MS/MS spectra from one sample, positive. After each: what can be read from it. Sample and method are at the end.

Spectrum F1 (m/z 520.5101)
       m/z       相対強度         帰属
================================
    95.083          4
    97.100          3
   136.117          4
   139.106          3
   252.266         10 C17H34N+
   262.199          4
   264.269        100 C18H34N+
   265.268         13
   282.279          8 C18H36NO+
   395.172          3
   407.835          5
   489.490          3
   501.296          3
   502.502         11
   503.477          3
   518.447          3
   518.857          4
   520.506         64 precursor
Interpretation: Lipid: Cer 18:1;O2/16:0 (C34H67NO3, [M+H-H2O]+). Retention 13.9 min.

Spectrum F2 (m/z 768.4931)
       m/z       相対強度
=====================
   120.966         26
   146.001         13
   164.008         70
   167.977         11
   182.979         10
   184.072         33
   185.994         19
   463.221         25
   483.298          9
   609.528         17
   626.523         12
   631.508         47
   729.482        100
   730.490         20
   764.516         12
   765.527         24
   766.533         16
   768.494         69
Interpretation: Unassigned. Retention 14.0 min.

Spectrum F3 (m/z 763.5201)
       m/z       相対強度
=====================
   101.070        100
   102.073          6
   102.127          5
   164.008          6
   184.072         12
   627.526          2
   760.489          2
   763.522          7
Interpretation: No annotation. Retention 14.2 min.

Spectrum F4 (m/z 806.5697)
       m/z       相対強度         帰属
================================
   124.999          4 C2H6O4P+
   146.981          6
   184.072        100 C5H15NO4P+
   185.074          8
   264.266          8 C18H34N+
   621.476          7
   628.606          7
   745.479          3
   790.658          8
   791.636          3
   802.882         12
   803.223         24
   803.560         21
   803.890          7
   804.222          4
   804.553         32
   804.640          4
   806.572         77 precursor
Interpretation: Likely formula C46H80NO8P ([M+H]+, ion C46H81NO8P+). Class: Glycerophospholipids. (p = 0.94). Retention 14.3 min.

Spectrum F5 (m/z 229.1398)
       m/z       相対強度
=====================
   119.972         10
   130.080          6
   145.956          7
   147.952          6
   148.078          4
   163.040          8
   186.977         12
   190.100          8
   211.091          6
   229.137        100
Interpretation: Not annotated. Retention 14.3 min.

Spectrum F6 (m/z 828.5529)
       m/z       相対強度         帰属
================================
    86.093          3
   146.983         22 C4H4O4P+
   184.073         21
   623.509         11
   633.494          6
   634.489          3
   637.513          3
   645.483         45
   646.491         10
   647.492          3
   661.517          4
   760.426          6
   769.480         30 C43H71NaO8P+ (C3H9N lost)
   770.487         13
   771.488          4
   826.458          3
   826.612          3
   828.554        100 precursor
Interpretation: The ion is C46H80NNaO8P+. (p = 0.98). Retention 14.4 min.

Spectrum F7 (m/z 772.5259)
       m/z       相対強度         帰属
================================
   120.965         12
   121.100         11   C9H13+
   164.007         23 C2H8NNaO4P+
   184.073         12
   628.539          9
   631.504         18
   632.506         10
   633.485         29
   634.491         18
   729.485         33 C41H71NaO7P+ (C2H5N lost)
   730.492         22
   768.494         14
   768.546          7
   769.492         22
   769.573         11
   770.454         11
   770.509         18
   772.526        100 precursor
Interpretation: The ion is C43H76NNaO7P+. Class: Glycerophospholipids. This ion alone may not settle the call. (p = 0.93). Retention 14.5 min.

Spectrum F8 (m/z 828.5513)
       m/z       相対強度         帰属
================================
    86.096          8  C5H12N+
   125.001          2
   146.981         24 C2H5NaO4P+
   184.073         30
   513.240          3
   623.497          8
   624.506          4
   633.473          2
   645.483         40
   646.488         19
   647.491          5
   693.561          5
   694.568          2
   769.479         32 C43H71NaO8P+ (C3H9N lost)
   770.487         12
   771.489          3
   826.571          2
   828.552        100 precursor
Interpretation: The ion is C46H80NNaO8P+. Class: Glycerophospholipids. (p = 0.98). Retention 14.6 min.

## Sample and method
Sample origin: Mus musculus
MS platform: maXis
This injection: genotype: wild type; antibiotics: none; time: 6 months; health: NASH, obesity; material: feces; extract: ethanol-water (9:1); strain: C57Bl/6; treatment: high-fat diet; method: reverse phase C18, ESI positive, maXis Impact HD
Dataset: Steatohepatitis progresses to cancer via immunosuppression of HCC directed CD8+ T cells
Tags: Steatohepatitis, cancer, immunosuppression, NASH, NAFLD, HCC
